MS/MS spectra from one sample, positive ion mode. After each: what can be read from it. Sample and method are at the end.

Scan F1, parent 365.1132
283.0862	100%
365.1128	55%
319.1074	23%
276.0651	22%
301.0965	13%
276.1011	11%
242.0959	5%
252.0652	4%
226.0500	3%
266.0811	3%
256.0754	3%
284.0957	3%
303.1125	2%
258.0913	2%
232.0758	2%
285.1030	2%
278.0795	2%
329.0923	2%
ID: Likely formula C20H16N2O5 ([M+H]+, ion C20H17N2O5+). Retention 144 s.
Peak formulas, by exact mass: m/z 242.0959 C18H12N+ | m/z 276.0651 C17H10NO3+ (C3H7NO2 lost) | m/z 276.1011 C18H14NO2+ (C2H3NO3 lost) | m/z 283.0862 C19H11N2O+ (CH6O4 lost) | m/z 301.0965 C19H13N2O2+ (CH2O2 + H2O lost) | m/z 319.1074 C19H15N2O3+ (CH2O2 lost) | m/z 365.1128 precursor

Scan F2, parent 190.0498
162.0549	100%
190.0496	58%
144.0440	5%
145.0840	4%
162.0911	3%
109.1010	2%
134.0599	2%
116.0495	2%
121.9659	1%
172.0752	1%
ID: Likely formula C10H7NO3 ([M+H]+, ion C10H8NO3+). Retention 150 s.
Peak formulas, by exact mass: m/z 144.0440 C9H6NO+ (CH2O2 lost) | m/z 162.0549 C9H8NO2+ (CO lost) | m/z 190.0496 precursor
Possible structures for C10H7NO3 [M+H]+ (probability): Kynurenic acid, O=C(O)c1cc(=O)c2ccccc2[nH]1 (50%) | 8-hydroxy-2-quinolinecarboxylic acid, O=C(O)c1ccc2cccc(O)c2n1 (5%) | none of these (45%)

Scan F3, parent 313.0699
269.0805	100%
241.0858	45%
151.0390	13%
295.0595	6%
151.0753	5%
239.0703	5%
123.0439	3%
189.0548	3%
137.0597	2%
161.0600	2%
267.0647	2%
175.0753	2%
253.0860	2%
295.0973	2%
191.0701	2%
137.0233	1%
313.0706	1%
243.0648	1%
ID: Likely formula C17H12O6 ([M+H]+, ion C17H13O6+). Retention 151 s.
Peak formulas, by exact mass: m/z 151.0390 C8H7O3+ | m/z 239.0703 C15H11O3+ (C2H2O3 lost) | m/z 241.0858 C15H13O3+ (C2O3 lost) | m/z 269.0805 C16H13O4+ (CO2 lost) | m/z 295.0595 C17H11O5+ (H2O lost) | m/z 313.0706 precursor
Possible structures for C17H12O6 [M+H]+ (probability): O=C1OC(c2ccc(O)c(O)c2)=CC1=Cc1ccc(O)c(O)c1 (16%) | O=C(O)c1cc(-c2ccc(O)c(O)c2)c2cc(O)c(O)cc2c1 (10%) | 3',4,4'-Trihydroxypulvinone, O=C1OC(=Cc2ccc(O)c(O)c2)C(O)=C1c1ccc(O)cc1 (7%) | Antibiotic BE 23372M, O=C1OC(c2ccc(O)c(O)c2)=CC1=Cc1cc(O)cc(O)c1 (7%) | O=C1OC(=C(O)c2ccc(O)cc2)C=C1c1ccc(O)c(O)c1 (6%) | none of these (54%)

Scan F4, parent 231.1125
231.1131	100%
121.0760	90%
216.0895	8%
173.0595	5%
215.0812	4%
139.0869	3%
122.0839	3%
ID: Likely formula C13H14N2O2 ([M+H]+, ion C13H15N2O2+). Retention 152 s.
Peak formulas, by exact mass: m/z 121.0760 C7H9N2+ | m/z 173.0595 C11H9O2+ (C2H6N2 lost) | m/z 215.0812 C12H11N2O2+ (CH4 lost) | m/z 231.1131 precursor

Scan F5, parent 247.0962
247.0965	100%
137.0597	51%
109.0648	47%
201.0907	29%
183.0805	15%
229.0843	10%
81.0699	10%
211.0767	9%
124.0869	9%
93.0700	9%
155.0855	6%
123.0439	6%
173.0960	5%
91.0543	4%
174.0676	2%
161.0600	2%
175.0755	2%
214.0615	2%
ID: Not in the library, but it fragments like piceatannol (Oc1cc(O)cc(C=Cc2ccc(O)c(O)c2)c1) offset by +2.0157 = +H2. That gives C14H14O4 ([M+H]+). Treat the relationship as a lead only. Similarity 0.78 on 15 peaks. Retention 167 s.
Peak formulas, by exact mass: m/z 81.0699 C6H9+ | m/z 91.0543 C7H7+ | m/z 93.0700 C7H9+ | m/z 109.0648 C7H9O+ | m/z 123.0439 C7H7O2+ | m/z 137.0597 C8H9O2+ | m/z 155.0855 C12H11+ (C2H4O4 lost) | m/z 161.0600 C10H9O2+ (C4H6O2 lost) | m/z 173.0960 C12H13O+ (C2H2O3 lost) | m/z 175.0755 C11H11O2+ (C3H4O2 lost) | m/z 183.0805 C13H11O+ (CH2O2 + H2O lost) | m/z 201.0907 C13H13O2+ (CH2O2 lost) | m/z 247.0965 precursor

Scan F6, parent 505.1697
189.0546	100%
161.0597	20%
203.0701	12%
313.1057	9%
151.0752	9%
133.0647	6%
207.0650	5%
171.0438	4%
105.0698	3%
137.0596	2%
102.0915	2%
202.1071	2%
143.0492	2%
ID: Tentative composition C25H29O11+. Retention 170 s.
Peak formulas, by exact mass: m/z 133.0647 C9H9O+ | m/z 151.0752 C9H11O2+ | m/z 161.0597 C10H9O2+ | m/z 171.0438 C11H7O2+ | m/z 189.0546 C11H9O3+ | m/z 203.0701 C12H11O3+ | m/z 207.0650 C11H11O4+ | m/z 313.1057 C18H17O5+

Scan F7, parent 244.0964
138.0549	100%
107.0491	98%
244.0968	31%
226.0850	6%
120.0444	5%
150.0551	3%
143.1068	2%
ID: Likely formula C14H13NO3 ([M+H]+, ion C14H14NO3+). Class: Benzene and substituted derivatives. Retention 170 s.
Peak formulas, by exact mass: m/z 107.0491 C7H7O+ | m/z 120.0444 C7H6NO+ | m/z 138.0549 C7H8NO2+ | m/z 244.0968 precursor

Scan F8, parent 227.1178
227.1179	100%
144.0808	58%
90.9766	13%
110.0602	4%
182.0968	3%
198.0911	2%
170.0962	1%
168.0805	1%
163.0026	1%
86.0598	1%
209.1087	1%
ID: The ion is C14H15N2O+. Class: Indoles and derivatives. Retention 185 s.
Peak formulas, by exact mass: m/z 110.0602 C6H8NO+ | m/z 144.0808 C10H10N+ (C4H5NO lost) | m/z 182.0968 C13H12N+ (CH3NO lost) | m/z 227.1179 precursor

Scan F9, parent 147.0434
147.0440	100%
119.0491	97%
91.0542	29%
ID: The ion is C9H7O2+. Retention 187 s.
Peak formulas, by exact mass: m/z 91.0542 C7H7+ (C2O2 lost) | m/z 119.0491 C8H7O+ (CO lost) | m/z 147.0440 precursor

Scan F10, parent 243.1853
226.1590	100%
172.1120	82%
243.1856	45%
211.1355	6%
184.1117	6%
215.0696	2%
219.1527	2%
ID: Likely formula C16H22N2 ([M+H]+, ion C16H23N2+). Retention 196 s.
Peak formulas, by exact mass: m/z 172.1120 C12H14N+ (C4H9N lost) | m/z 184.1117 C13H14N+ (C3H9N lost) | m/z 226.1590 C16H20N+ (NH3 lost) | m/z 243.1856 precursor

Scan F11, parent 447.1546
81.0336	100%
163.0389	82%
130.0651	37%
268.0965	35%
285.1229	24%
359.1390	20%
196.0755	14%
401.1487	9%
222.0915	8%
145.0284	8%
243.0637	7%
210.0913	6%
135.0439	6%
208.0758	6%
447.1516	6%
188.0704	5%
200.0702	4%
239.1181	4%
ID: Likely formula C25H22N2O6 ([M+H]+, ion C25H23N2O6+). Class: Carboxylic acids and derivatives. Retention 207 s.
Peak formulas, by exact mass: m/z 81.0336 C5H5O+ | m/z 130.0651 C9H8N+ | m/z 135.0439 C8H7O2+ | m/z 145.0284 C9H5O2+ | m/z 163.0389 C9H7O3+ | m/z 188.0704 C11H10NO2+ | m/z 196.0755 C13H10NO+ | m/z 200.0702 C12H10NO2+ | m/z 208.0758 C14H10NO+ | m/z 210.0913 C14H12NO+ | m/z 222.0915 C15H12NO+ | m/z 239.1181 C15H15N2O+ | m/z 268.0965 C16H14NO3+ | m/z 285.1229 C16H17N2O3+ | m/z 359.1390 C22H19N2O3+ (C3H4O3 lost) | m/z 401.1487 C24H21N2O4+ (CH2O2 lost) | m/z 447.1516 precursor
Possible structures for C25H22N2O6 [M+H]+ (probability): O=C(O)C(Cc1c[nH]c2ccccc12)N(Cc1ccco1)C(=O)C=Cc1ccc(O)c(O)c1 (in silico) (22%) | none of these (78%)

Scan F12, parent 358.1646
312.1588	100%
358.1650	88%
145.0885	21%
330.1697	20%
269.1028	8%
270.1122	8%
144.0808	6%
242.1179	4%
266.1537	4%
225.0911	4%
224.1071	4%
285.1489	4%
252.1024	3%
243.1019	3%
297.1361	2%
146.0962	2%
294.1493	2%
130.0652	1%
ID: The ion is C20H24NO5+. Retention 213 s.
Peak formulas, by exact mass: m/z 144.0808 C10H10N+ | m/z 145.0885 C10H11N+• | m/z 242.1179 C15H16NO2+ | m/z 266.1537 C18H20NO+ (C2H4O4 lost) | m/z 270.1122 C16H16NO3+ (C4H8O2 lost) | m/z 312.1588 C19H22NO3+ (CH2O2 lost) | m/z 330.1697 C19H24NO4+ (CO lost) | m/z 358.1650 precursor

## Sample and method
Sample origin: Homo sapiens
Acquired on: Q Exactive
Material: tooth powder
Extract: methanol-water (1:1)
Clinical group: no disease reported
Method: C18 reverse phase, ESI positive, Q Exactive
Data set: phase2 1000 teeth
